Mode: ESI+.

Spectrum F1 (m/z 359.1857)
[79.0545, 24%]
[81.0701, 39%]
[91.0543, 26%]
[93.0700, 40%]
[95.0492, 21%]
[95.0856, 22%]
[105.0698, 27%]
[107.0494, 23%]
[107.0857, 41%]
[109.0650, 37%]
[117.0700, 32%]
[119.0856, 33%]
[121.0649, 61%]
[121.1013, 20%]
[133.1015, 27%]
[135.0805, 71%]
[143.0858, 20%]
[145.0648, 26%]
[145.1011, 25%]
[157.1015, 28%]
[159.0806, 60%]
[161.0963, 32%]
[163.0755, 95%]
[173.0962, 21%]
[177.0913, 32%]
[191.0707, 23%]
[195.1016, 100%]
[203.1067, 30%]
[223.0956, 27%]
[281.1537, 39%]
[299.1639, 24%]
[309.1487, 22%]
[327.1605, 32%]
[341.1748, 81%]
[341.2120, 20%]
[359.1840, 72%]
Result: Composition C21H27O5+; not identified further. (p = 1.00). It comes off at 8.7 min.
Peak formulas, by exact mass: 79.0545 = C6H7+; 81.0701 = C6H9+; 91.0543 = C7H7+; 93.0700 = C7H9+; 95.0492 = C6H7O+; 95.0856 = C7H11+; 105.0698 = C8H9+; 107.0494 = C7H7O+; 107.0857 = C8H11+; 109.0650 = C7H9O+; 117.0700 = C9H9+; 119.0856 = C9H11+; 121.0649 = C8H9O+; 121.1013 = C9H13+; 133.1015 = C10H13+; 135.0805 = C9H11O+; 143.0858 = C11H11+; 145.0648 = C10H9O+; 145.1011 = C11H13+; 157.1015 = C12H13+; 159.0806 = C11H11O+; 161.0963 = C11H13O+; 163.0755 = C10H11O2+; 173.0962 = C12H13O+; 177.0913 = C11H13O2+; 191.0707 = C11H11O3+; 195.1016 = C11H15O3+; 203.1067 = C13H15O2+; 281.1537 = C19H21O2+ (C2H6O3 lost); 299.1639 = C19H23O3+ (C2H4O2 lost); 309.1487 = C20H21O3+ (CH6O2 lost); 327.1605 = C20H23O4+ (CH4O lost); 341.1748 = C21H25O4+ (H2O lost); 359.1840 = precursor

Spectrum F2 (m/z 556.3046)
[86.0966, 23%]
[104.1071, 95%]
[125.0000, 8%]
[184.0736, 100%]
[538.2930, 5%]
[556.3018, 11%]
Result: C28H47NO8P+; most likely C28H46NO8P as [M+H]+. No structure assigned. Likely class: Glycerophospholipids. (p = 0.74). It comes off at 8.2 min.
Peak formulas, by exact mass: 86.0966 = C5H12N+; 104.1071 = C5H14NO+; 125.0000 = C2H6O4P+; 184.0736 = C5H15NO4P+; 538.2930 = C28H45NO7P+ (H2O lost); 556.3018 = precursor

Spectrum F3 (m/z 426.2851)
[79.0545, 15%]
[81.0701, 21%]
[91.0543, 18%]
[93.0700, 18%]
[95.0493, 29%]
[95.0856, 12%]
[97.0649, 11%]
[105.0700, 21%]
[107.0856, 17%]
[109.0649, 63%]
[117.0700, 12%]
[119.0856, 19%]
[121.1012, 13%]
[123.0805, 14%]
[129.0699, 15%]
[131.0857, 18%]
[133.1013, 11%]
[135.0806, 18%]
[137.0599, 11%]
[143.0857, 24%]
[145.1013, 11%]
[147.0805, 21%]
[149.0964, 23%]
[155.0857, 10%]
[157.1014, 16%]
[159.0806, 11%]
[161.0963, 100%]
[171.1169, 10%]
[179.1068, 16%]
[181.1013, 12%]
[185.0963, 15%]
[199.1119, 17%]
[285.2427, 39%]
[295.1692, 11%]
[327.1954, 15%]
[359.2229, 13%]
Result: C23H40NO6+; most likely C23H36O6 as [M+NH4]+. No structure assigned. (p = 0.93). It comes off at 9.4 min.
Possible structures for C23H36O6 [M+NH4]+ (probability): CCC=CCC=CCC(O)C1CC(O)C(C=CC(O)CC=CCCC(=O)OC)O1: 0.10; none of these: 0.90
Peak formulas, by exact mass: 79.0545 = C6H7+; 81.0701 = C6H9+; 91.0543 = C7H7+; 93.0700 = C7H9+; 95.0493 = C6H7O+; 95.0856 = C7H11+; 97.0649 = C6H9O+; 105.0700 = C8H9+; 107.0856 = C8H11+; 109.0649 = C7H9O+; 117.0700 = C9H9+; 119.0856 = C9H11+; 121.1012 = C9H13+; 123.0805 = C8H11O+; 129.0699 = C10H9+; 131.0857 = C10H11+; 133.1013 = C10H13+; 135.0806 = C9H11O+; 137.0599 = C8H9O2+; 143.0857 = C11H11+; 145.1013 = C11H13+; 147.0805 = C10H11O+; 149.0964 = C10H13O+; 155.0857 = C12H11+; 157.1014 = C12H13+; 159.0806 = C11H11O+; 161.0963 = C11H13O+; 171.1169 = C13H15+; 179.1068 = C11H15O2+; 181.1013 = C14H13+; 185.0963 = C13H13O+; 199.1119 = C14H15O+; 285.2427 = C17H33O3+; 295.1692 = C20H23O2+; 327.1954 = C21H27O3+ (C2H13NO3 lost); 359.2229 = C22H31O4+ (CH9NO2 lost)

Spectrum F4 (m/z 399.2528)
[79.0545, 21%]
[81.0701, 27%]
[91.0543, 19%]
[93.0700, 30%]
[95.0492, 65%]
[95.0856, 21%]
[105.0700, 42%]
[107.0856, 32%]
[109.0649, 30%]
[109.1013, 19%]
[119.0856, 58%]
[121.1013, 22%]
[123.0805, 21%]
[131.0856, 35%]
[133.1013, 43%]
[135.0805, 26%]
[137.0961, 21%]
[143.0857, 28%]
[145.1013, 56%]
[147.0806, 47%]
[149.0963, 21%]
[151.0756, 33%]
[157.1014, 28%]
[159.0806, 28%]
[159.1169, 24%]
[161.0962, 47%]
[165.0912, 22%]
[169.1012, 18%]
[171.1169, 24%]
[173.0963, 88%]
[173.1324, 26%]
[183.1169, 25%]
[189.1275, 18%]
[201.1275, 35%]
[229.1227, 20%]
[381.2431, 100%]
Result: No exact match. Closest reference: terpestacin, CC1=CCC2(C)C(=O)C(=O)C(=C(C)CO)C2CCC(C)C(O)CCC(C)=CCC1 ([M+H]+ 403.2843), shifted by -4.0313 (-H4). Formula C25H34O4, [M+H]+. The formula is firmer than the structure. It comes off at 9.1 min.
Peak formulas, by exact mass: 79.0545 = C6H7+; 81.0701 = C6H9+; 91.0543 = C7H7+; 93.0700 = C7H9+; 95.0856 = C7H11+; 105.0700 = C8H9+; 107.0856 = C8H11+; 109.1013 = C8H13+; 119.0856 = C9H11+; 121.1013 = C9H13+; 123.0805 = C8H11O+; 131.0856 = C10H11+; 133.1013 = C10H13+; 135.0805 = C9H11O+; 137.0961 = C9H13O+; 143.0857 = C11H11+; 145.1013 = C11H13+; 149.0963 = C10H13O+; 151.0756 = C9H11O2+; 157.1014 = C12H13+; 159.0806 = C11H11O+; 159.1169 = C12H15+; 161.0962 = C11H13O+; 169.1012 = C13H13+; 171.1169 = C13H15+; 173.0963 = C12H13O+; 173.1324 = C13H17+; 189.1275 = C13H17O+; 201.1275 = C14H17O+; 381.2431 = C25H33O3+ (H2O lost)

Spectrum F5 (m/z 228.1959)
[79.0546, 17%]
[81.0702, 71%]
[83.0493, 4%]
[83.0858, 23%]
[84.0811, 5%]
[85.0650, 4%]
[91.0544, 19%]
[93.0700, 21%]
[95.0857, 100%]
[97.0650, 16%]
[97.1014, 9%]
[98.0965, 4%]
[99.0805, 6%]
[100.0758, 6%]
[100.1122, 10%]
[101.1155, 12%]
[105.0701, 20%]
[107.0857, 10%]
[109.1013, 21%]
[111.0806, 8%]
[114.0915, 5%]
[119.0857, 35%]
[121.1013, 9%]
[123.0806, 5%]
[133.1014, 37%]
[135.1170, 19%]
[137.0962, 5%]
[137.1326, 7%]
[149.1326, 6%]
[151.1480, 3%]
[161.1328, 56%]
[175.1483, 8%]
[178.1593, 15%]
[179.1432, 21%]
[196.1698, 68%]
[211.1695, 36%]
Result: No confident match or formula. It comes off at 8.4 min.

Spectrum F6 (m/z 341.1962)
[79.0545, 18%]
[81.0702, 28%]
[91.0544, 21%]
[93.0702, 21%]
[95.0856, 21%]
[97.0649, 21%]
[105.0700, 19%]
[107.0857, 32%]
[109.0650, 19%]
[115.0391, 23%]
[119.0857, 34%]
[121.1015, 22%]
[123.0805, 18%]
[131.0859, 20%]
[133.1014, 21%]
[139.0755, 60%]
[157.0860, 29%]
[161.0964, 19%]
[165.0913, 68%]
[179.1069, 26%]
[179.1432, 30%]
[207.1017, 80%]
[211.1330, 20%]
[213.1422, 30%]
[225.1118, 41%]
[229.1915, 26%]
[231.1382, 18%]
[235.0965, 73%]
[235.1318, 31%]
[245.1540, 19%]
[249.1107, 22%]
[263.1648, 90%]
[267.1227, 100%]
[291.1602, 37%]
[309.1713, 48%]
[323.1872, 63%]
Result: Composition C18H29O6+; not identified further. (p = 0.98). It comes off at 9.3 min.
Peak formulas, by exact mass: 79.0545 = C6H7+; 81.0702 = C6H9+; 91.0544 = C7H7+; 93.0702 = C7H9+; 95.0856 = C7H11+; 97.0649 = C6H9O+; 105.0700 = C8H9+; 107.0857 = C8H11+; 109.0650 = C7H9O+; 115.0391 = C5H7O3+; 119.0857 = C9H11+; 121.1015 = C9H13+; 123.0805 = C8H11O+; 131.0859 = C10H11+; 133.1014 = C10H13+; 139.0755 = C8H11O2+; 157.0860 = C8H13O3+; 161.0964 = C11H13O+; 165.0913 = C10H13O2+; 179.1069 = C11H15O2+; 179.1432 = C12H19O+; 207.1017 = C12H15O3+; 211.1330 = C12H19O3+; 225.1118 = C12H17O4+; 231.1382 = C15H19O2+; 245.1540 = C16H21O2+ (C2H8O4 lost); 263.1648 = C16H23O3+ (C2H6O3 lost); 267.1227 = C14H19O5+ (C4H10O lost); 291.1602 = C17H23O4+ (CH6O2 lost)

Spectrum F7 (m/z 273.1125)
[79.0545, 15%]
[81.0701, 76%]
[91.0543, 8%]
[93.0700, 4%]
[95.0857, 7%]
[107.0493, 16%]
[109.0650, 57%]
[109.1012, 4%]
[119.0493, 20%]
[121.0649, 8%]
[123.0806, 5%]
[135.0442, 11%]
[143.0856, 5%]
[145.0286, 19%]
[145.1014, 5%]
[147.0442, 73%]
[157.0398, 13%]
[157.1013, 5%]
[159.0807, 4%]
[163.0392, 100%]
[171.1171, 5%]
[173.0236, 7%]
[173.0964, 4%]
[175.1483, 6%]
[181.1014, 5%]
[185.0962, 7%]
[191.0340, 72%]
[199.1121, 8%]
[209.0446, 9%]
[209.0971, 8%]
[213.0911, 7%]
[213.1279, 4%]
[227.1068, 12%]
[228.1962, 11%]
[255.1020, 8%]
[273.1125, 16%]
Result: Composition C16H17O4+; not identified further. (p = 1.00). It comes off at 7.9 min.
Peak formulas, by exact mass: 79.0545 = C6H7+; 81.0701 = C6H9+; 91.0543 = C7H7+; 93.0700 = C7H9+; 95.0857 = C7H11+; 107.0493 = C7H7O+; 109.0650 = C7H9O+; 109.1012 = C8H13+; 119.0493 = C8H7O+; 121.0649 = C8H9O+; 123.0806 = C8H11O+; 135.0442 = C8H7O2+; 143.0856 = C11H11+; 145.0286 = C9H5O2+; 145.1014 = C11H13+; 147.0442 = C9H7O2+; 157.1013 = C12H13+; 159.0807 = C11H11O+; 163.0392 = C9H7O3+; 171.1171 = C13H15+; 173.0964 = C12H13O+; 181.1014 = C14H13+ (C2H4O4 lost); 185.0962 = C13H13O+ (C3H4O3 lost); 191.0340 = C10H7O4+ (C6H10 lost); 199.1121 = C14H15O+ (C2H2O3 lost); 209.0971 = C15H13O+ (CH2O2 + H2O lost); 213.0911 = C14H13O2+ (C2H4O2 lost); 227.1068 = C15H15O2+ (CH2O2 lost); 255.1020 = C16H15O3+ (H2O lost); 273.1125 = precursor

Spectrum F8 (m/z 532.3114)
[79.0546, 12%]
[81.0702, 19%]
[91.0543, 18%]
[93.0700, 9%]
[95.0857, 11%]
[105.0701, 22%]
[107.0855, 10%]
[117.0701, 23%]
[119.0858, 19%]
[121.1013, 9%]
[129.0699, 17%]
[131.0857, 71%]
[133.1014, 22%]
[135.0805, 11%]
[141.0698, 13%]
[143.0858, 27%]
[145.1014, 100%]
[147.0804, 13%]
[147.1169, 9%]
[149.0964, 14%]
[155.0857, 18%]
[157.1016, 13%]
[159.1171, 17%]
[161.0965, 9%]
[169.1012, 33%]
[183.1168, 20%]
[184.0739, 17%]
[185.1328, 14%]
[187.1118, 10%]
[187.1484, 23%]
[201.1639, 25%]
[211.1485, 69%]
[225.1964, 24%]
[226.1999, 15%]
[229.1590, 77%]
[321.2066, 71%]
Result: C26H46NO10+; most likely C26H42O10 as [M+NH4]+. No structure assigned. (p = 0.96). It comes off at 8.4 min.
Peak formulas, by exact mass: 79.0546 = C6H7+; 81.0702 = C6H9+; 91.0543 = C7H7+; 93.0700 = C7H9+; 95.0857 = C7H11+; 105.0701 = C8H9+; 107.0855 = C8H11+; 117.0701 = C9H9+; 119.0858 = C9H11+; 121.1013 = C9H13+; 129.0699 = C10H9+; 131.0857 = C10H11+; 133.1014 = C10H13+; 135.0805 = C9H11O+; 141.0698 = C11H9+; 143.0858 = C11H11+; 145.1014 = C11H13+; 147.0804 = C10H11O+; 147.1169 = C11H15+; 149.0964 = C10H13O+; 155.0857 = C12H11+; 157.1016 = C12H13+; 159.1171 = C12H15+; 161.0965 = C11H13O+; 169.1012 = C13H13+; 183.1168 = C14H15+; 184.0739 = C9H12O4+•; 185.1328 = C14H17+; 187.1118 = C13H15O+; 187.1484 = C14H19+; 201.1639 = C15H21+; 211.1485 = C16H19+; 229.1590 = C16H21O+; 321.2066 = C19H29O4+

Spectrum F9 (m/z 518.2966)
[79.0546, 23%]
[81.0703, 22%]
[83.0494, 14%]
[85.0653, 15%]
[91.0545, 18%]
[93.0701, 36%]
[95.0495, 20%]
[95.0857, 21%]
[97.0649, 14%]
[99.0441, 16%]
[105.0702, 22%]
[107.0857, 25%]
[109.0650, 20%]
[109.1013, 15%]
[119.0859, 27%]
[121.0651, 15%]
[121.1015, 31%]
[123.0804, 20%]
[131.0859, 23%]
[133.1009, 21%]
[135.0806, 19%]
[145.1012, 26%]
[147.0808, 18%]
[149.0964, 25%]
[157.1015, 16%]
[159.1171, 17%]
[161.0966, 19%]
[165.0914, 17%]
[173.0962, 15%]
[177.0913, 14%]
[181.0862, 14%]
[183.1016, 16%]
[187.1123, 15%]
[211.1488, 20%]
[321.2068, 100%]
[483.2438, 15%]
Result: C25H44NO10+; most likely C25H40O10 as [M+NH4]+. No structure assigned. (p = 0.95). It comes off at 8.0 min.
Peak formulas, by exact mass: 79.0546 = C6H7+; 81.0703 = C6H9+; 83.0494 = C5H7O+; 85.0653 = C5H9O+; 91.0545 = C7H7+; 93.0701 = C7H9+; 95.0495 = C6H7O+; 95.0857 = C7H11+; 97.0649 = C6H9O+; 99.0441 = C5H7O2+; 105.0702 = C8H9+; 107.0857 = C8H11+; 109.0650 = C7H9O+; 109.1013 = C8H13+; 119.0859 = C9H11+; 121.0651 = C8H9O+; 121.1015 = C9H13+; 123.0804 = C8H11O+; 131.0859 = C10H11+; 133.1009 = C10H13+; 135.0806 = C9H11O+; 145.1012 = C11H13+; 147.0808 = C10H11O+; 149.0964 = C10H13O+; 157.1015 = C12H13+; 159.1171 = C12H15+; 161.0966 = C11H13O+; 165.0914 = C10H13O2+; 173.0962 = C12H13O+; 177.0913 = C11H13O2+; 181.0862 = C10H13O3+; 183.1016 = C10H15O3+; 187.1123 = C13H15O+; 211.1488 = C16H19+; 321.2068 = C19H29O4+

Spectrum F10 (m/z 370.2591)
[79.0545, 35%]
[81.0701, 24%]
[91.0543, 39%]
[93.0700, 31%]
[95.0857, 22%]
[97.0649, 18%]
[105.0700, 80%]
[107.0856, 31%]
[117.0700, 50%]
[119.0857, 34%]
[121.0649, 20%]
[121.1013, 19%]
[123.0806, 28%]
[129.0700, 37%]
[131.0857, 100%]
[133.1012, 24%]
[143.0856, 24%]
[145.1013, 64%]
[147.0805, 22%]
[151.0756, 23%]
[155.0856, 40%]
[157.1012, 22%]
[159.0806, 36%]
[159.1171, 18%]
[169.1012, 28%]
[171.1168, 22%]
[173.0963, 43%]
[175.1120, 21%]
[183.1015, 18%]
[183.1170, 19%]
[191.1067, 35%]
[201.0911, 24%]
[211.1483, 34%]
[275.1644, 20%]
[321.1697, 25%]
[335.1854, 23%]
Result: Level 3: related to the [M+NH4]+ ion of 2(3H)-Furanone, 5-[4-[1-(acetyloxy)-4-oxo-5-[(2Z)-2-penten-1-yl]-2-cyclopenten-1-yl]butyl]dihydro-, CCC=CCC1C(=O)C=CC1(CCCCC1CCC(=O)O1)OC(C)=O, with +H4 (+4.0313 Da). So [M+NH4]+ of C20H32O5. The scaffold is a hypothesis. It comes off at 9.0 min.
Peak formulas, by exact mass: 79.0545 = C6H7+; 81.0701 = C6H9+; 91.0543 = C7H7+; 93.0700 = C7H9+; 95.0857 = C7H11+; 105.0700 = C8H9+; 107.0856 = C8H11+; 117.0700 = C9H9+; 119.0857 = C9H11+; 121.0649 = C8H9O+; 121.1013 = C9H13+; 123.0806 = C8H11O+; 129.0700 = C10H9+; 131.0857 = C10H11+; 133.1012 = C10H13+; 143.0856 = C11H11+; 145.1013 = C11H13+; 147.0805 = C10H11O+; 155.0856 = C12H11+; 157.1012 = C12H13+; 159.0806 = C11H11O+; 159.1171 = C12H15+; 169.1012 = C13H13+; 173.0963 = C12H13O+; 175.1120 = C12H15O+

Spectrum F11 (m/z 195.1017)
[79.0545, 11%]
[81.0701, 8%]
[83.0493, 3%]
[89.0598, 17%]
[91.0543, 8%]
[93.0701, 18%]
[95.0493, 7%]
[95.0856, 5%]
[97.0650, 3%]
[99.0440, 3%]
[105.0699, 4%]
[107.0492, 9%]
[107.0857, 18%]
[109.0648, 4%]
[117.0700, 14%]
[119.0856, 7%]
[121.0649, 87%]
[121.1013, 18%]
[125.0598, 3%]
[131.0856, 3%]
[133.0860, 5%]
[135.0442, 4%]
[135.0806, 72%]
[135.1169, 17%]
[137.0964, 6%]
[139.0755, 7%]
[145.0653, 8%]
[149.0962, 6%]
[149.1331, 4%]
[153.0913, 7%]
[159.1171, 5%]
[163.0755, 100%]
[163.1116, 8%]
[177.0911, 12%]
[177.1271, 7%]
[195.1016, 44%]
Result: C11H15O3+; most likely C11H14O3 as [M+H]+. No structure assigned. (p = 0.72). It comes off at 8.6 min.
Peak formulas, by exact mass: 79.0545 = C6H7+; 81.0701 = C6H9+; 91.0543 = C7H7+; 93.0701 = C7H9+; 95.0493 = C6H7O+; 95.0856 = C7H11+; 107.0492 = C7H7O+ (C4H8O2 lost); 107.0857 = C8H11+ (C3H4O3 lost); 117.0700 = C9H9+ (C2H6O3 lost); 119.0856 = C9H11+ (C2H4O3 lost); 121.0649 = C8H9O+ (C3H6O2 lost); 121.1013 = C9H13+ (C2H2O3 lost); 135.0806 = C9H11O+ (C2H4O2 lost); 137.0964 = C9H13O+ (C2H2O2 lost); 139.0755 = C8H11O2+ (C3H4O lost); 145.0653 = C10H9O+ (CH6O2 lost); 149.0962 = C10H13O+ (CH2O2 lost); 153.0913 = C9H13O2+ (C2H2O lost); 163.0755 = C10H11O2+ (CH4O lost); 177.0911 = C11H13O2+ (H2O lost); 195.1016 = precursor

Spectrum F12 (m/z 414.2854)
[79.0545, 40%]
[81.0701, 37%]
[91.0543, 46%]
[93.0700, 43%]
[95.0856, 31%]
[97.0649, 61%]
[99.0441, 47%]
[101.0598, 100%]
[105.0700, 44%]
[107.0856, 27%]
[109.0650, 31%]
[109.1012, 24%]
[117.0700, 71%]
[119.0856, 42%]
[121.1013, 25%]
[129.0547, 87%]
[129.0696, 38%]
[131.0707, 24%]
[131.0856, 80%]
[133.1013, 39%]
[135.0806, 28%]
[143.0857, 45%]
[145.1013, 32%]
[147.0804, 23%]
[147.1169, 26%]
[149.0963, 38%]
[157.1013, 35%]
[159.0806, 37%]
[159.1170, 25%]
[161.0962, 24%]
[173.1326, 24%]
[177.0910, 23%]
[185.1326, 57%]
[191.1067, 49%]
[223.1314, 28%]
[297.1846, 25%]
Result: Composition C22H40NO6+; not identified further. (p = 0.99). It comes off at 8.7 min.
Peak formulas, by exact mass: 79.0545 = C6H7+; 81.0701 = C6H9+; 91.0543 = C7H7+; 93.0700 = C7H9+; 95.0856 = C7H11+; 97.0649 = C6H9O+; 99.0441 = C5H7O2+; 101.0598 = C5H9O2+; 105.0700 = C8H9+; 107.0856 = C8H11+; 109.0650 = C7H9O+; 109.1012 = C8H13+; 117.0700 = C9H9+; 119.0856 = C9H11+; 121.1013 = C9H13+; 129.0547 = C6H9O3+; 129.0696 = C10H9+; 131.0707 = C6H11O3+; 131.0856 = C10H11+; 133.1013 = C10H13+; 135.0806 = C9H11O+; 143.0857 = C11H11+; 145.1013 = C11H13+; 147.0804 = C10H11O+; 147.1169 = C11H15+; 149.0963 = C10H13O+; 157.1013 = C12H13+; 159.0806 = C11H11O+; 159.1170 = C12H15+; 161.0962 = C11H13O+; 173.1326 = C13H17+; 177.0910 = C11H13O2+; 185.1326 = C14H17+; 191.1067 = C12H15O2+; 297.1846 = C20H25O2+

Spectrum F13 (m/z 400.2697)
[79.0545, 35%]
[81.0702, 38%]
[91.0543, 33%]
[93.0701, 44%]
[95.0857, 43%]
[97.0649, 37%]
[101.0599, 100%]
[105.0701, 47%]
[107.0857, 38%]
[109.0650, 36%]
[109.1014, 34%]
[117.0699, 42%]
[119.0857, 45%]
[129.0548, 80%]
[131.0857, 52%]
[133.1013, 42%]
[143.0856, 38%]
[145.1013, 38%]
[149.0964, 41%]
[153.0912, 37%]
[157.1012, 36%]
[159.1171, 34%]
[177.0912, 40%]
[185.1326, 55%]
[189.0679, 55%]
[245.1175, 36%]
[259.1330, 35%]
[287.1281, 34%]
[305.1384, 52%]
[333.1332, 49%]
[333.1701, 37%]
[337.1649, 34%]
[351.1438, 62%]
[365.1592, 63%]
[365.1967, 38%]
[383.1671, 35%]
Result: C21H38NO6+; most likely C21H34O6 as [M+NH4]+. No structure assigned. (p = 0.94). It comes off at 7.5 min.
Peak formulas, by exact mass: 79.0545 = C6H7+; 81.0702 = C6H9+; 91.0543 = C7H7+; 93.0701 = C7H9+; 95.0857 = C7H11+; 97.0649 = C6H9O+; 101.0599 = C5H9O2+; 105.0701 = C8H9+; 107.0857 = C8H11+; 109.0650 = C7H9O+; 109.1014 = C8H13+; 117.0699 = C9H9+; 119.0857 = C9H11+; 129.0548 = C6H9O3+; 131.0857 = C10H11+; 133.1013 = C10H13+; 143.0856 = C11H11+; 145.1013 = C11H13+; 149.0964 = C10H13O+; 153.0912 = C9H13O2+; 157.1012 = C12H13+; 159.1171 = C12H15+; 177.0912 = C11H13O2+; 185.1326 = C14H17+

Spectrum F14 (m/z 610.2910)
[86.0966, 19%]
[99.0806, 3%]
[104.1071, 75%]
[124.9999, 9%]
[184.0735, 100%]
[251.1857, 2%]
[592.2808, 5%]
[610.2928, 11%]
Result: C27H50NO10P2+ fits the precursor and fragments; [M+H]+ of C27H49NO10P2. Structure not assigned. It comes off at 7.7 min.
Peak formulas, by exact mass: 86.0966 = C5H12N+; 104.1071 = C5H14NO+; 124.9999 = C2H6O4P+; 184.0735 = C5H15NO4P+; 592.2808 = C27H48NO9P2+ (H2O lost); 610.2928 = precursor

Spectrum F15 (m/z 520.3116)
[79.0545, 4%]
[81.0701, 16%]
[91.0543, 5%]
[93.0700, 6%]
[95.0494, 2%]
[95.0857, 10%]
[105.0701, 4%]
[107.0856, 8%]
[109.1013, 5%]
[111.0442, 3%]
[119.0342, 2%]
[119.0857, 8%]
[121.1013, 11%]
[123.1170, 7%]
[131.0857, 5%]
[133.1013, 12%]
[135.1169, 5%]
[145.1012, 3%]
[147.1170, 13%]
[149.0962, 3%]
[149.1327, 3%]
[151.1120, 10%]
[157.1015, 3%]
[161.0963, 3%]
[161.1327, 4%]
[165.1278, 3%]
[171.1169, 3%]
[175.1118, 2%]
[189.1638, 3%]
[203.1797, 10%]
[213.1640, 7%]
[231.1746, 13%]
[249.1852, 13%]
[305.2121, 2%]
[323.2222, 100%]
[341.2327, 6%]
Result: C25H46NO10+; most likely C25H42O10 as [M+NH4]+. No structure assigned. (p = 0.99). It comes off at 8.5 min.
Peak formulas, by exact mass: 81.0701 = C6H9+; 91.0543 = C7H7+; 93.0700 = C7H9+; 95.0857 = C7H11+; 107.0856 = C8H11+; 109.1013 = C8H13+; 119.0857 = C9H11+; 121.1013 = C9H13+; 123.1170 = C9H15+; 131.0857 = C10H11+; 133.1013 = C10H13+; 135.1169 = C10H15+; 147.1170 = C11H15+; 151.1120 = C10H15O+; 161.1327 = C12H17+; 203.1797 = C15H23+; 213.1640 = C16H21+; 231.1746 = C16H23O+; 249.1852 = C16H25O2+; 323.2222 = C19H31O4+; 341.2327 = C19H33O5+

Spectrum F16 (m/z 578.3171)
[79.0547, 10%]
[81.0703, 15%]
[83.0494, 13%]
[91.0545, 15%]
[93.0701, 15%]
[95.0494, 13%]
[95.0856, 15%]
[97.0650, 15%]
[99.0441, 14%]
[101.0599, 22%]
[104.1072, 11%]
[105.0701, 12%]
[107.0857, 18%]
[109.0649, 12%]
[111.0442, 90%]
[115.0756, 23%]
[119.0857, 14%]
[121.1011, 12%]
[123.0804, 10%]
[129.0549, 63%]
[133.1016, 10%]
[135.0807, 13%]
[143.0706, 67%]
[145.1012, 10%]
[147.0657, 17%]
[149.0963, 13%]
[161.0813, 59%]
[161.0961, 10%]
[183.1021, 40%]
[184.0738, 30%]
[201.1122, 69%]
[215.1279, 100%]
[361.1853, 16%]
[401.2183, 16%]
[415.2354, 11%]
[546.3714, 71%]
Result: C27H48NO12+; most likely C27H44O12 as [M+NH4]+. No structure assigned. Likely class: Carboxylic acids and derivatives. (p = 0.92). It comes off at 9.6 min.
Possible structures for C27H44O12 [M+NH4]+ (probability): COC(=O)CCCCC(=O)OCCCCOC(=O)CCCCC(=O)OCCCCOC(=O)CCCCC(=O)O (in silico): 0.15; none of these: 0.85
Peak formulas, by exact mass: 79.0547 = C6H7+; 81.0703 = C6H9+; 83.0494 = C5H7O+; 91.0545 = C7H7+; 93.0701 = C7H9+; 95.0494 = C6H7O+; 95.0856 = C7H11+; 97.0650 = C6H9O+; 99.0441 = C5H7O2+; 101.0599 = C5H9O2+; 105.0701 = C8H9+; 107.0857 = C8H11+; 109.0649 = C7H9O+; 111.0442 = C6H7O2+; 115.0756 = C6H11O2+; 119.0857 = C9H11+; 121.1011 = C9H13+; 123.0804 = C8H11O+; 129.0549 = C6H9O3+; 133.1016 = C10H13+; 135.0807 = C9H11O+; 143.0706 = C7H11O3+; 145.1012 = C11H13+; 147.0657 = C6H11O4+; 149.0963 = C10H13O+; 161.0813 = C7H13O4+; 161.0961 = C11H13O+; 183.1021 = C10H15O3+; 184.0738 = C9H12O4+•; 201.1122 = C10H17O4+; 215.1279 = C11H19O4+; 361.1853 = C17H29O8+; 401.2183 = C20H33O8+; 415.2354 = C24H33NO5+•

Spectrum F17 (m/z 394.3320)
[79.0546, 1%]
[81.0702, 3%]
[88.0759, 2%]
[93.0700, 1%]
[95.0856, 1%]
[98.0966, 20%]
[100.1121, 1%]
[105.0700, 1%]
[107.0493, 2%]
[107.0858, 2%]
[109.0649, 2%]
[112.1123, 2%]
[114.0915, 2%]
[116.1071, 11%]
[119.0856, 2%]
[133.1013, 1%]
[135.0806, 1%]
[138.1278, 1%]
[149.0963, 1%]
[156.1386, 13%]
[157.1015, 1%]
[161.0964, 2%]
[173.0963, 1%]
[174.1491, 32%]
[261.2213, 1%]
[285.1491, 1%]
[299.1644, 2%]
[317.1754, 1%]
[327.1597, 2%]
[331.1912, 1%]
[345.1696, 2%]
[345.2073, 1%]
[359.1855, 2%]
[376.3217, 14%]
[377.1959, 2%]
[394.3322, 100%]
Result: C24H44NO3+; most likely C24H43NO3 as [M+H]+. No structure assigned. (p = 0.88). It comes off at 9.4 min.
Peak formulas, by exact mass: 79.0546 = C6H7+; 81.0702 = C6H9+; 88.0759 = C4H10NO+; 93.0700 = C7H9+; 95.0856 = C7H11+; 98.0966 = C6H12N+; 100.1121 = C6H14N+; 107.0493 = C7H7O+; 107.0858 = C8H11+; 109.0649 = C7H9O+; 112.1123 = C7H14N+; 114.0915 = C6H12NO+; 116.1071 = C6H14NO+; 119.0856 = C9H11+; 133.1013 = C10H13+; 135.0806 = C9H11O+; 138.1278 = C9H16N+; 156.1386 = C9H18NO+; 157.1015 = C12H13+; 161.0964 = C11H13O+; 174.1491 = C9H20NO2+; 376.3217 = C24H42NO2+ (H2O lost); 394.3322 = precursor

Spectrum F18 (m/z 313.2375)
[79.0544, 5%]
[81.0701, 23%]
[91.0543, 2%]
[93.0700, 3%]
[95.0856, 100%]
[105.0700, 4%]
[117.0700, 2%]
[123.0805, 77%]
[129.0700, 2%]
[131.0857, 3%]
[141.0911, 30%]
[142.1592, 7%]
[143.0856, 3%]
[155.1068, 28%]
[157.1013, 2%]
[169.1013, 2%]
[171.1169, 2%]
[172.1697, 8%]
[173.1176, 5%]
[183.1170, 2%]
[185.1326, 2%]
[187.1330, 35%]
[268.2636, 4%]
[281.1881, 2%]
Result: Composition C18H33O4+; not identified further. (p = 0.92). It comes off at 9.4 min.
Peak formulas, by exact mass: 79.0544 = C6H7+; 81.0701 = C6H9+; 95.0856 = C7H11+; 123.0805 = C8H11O+; 141.0911 = C8H13O2+; 155.1068 = C9H15O2+; 173.1176 = C9H17O3+; 187.1330 = C10H19O3+

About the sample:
Source given for the study: Ocean Environmental Samples
Mass spectrometer: Q Exactive
Method: Q Exactive
Data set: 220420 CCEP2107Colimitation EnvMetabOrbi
